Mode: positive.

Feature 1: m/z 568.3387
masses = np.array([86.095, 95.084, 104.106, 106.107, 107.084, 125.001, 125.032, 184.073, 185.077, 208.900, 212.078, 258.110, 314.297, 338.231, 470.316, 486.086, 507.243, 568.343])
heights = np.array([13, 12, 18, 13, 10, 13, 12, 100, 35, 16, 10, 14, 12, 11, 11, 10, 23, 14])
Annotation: [M+H]+ of LPC 22:6, C30H50NO7P (rule-based lipid annotation). Observed at 6.6 min.
Assigned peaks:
- 86.095 C5H12N+
- 104.106 C5H14NO+
- 107.084 C8H11+
- 338.231 C19H32NO4+
- 568.343 C30H51NO7P+ precursor

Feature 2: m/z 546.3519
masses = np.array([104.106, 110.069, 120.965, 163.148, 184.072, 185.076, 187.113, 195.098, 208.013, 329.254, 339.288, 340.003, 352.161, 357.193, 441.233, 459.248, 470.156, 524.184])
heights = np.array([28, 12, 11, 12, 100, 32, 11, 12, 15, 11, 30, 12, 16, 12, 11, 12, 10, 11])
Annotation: Level 3: LPC 20:3 | C28H52NO7P | [M+H]+. Observed at 6.8 min.
Assigned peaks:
- 104.106 C5H14NO+
- 163.148 C12H19+
- 187.113 C13H15O+
- 339.288 C21H39O3+
- 459.248 C23H40O7P+

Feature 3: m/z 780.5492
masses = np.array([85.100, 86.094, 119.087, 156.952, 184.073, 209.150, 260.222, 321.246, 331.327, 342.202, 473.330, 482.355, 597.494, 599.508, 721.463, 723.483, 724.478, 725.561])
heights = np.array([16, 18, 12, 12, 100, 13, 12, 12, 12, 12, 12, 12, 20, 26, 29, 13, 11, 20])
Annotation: phosphatidylcholine; PC 36:5; C44H78NO8P; [M+H]+. Observed at 7.9 min.
Assigned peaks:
- 85.100 C6H13+
- 156.952 CH2O7P+
- 260.222 C14H30NO3+
- 342.202 C14H33NO6P+
- 482.355 C24H53NO6P+

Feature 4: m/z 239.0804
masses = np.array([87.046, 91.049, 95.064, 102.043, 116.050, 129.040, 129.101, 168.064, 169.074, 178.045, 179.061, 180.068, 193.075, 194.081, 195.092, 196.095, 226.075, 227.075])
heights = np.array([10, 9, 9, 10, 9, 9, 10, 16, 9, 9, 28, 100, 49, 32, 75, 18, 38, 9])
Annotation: The ion is C14H11N2O2+. Observed at 2.9 min.
Assigned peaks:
- 116.050 C8H6N+
- 169.074 C11H9N2+
- 179.061 C12H7N2+
- 193.075 C13H9N2+
- 195.092 C13H11N2+

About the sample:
Organism listed for the study: Homo sapiens
Acquired on: maXis
Preparation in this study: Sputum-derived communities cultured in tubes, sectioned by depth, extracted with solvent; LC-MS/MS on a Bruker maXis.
Material: sputum culture section
Treatment: untreated
Title: 3D WinCF Tubes
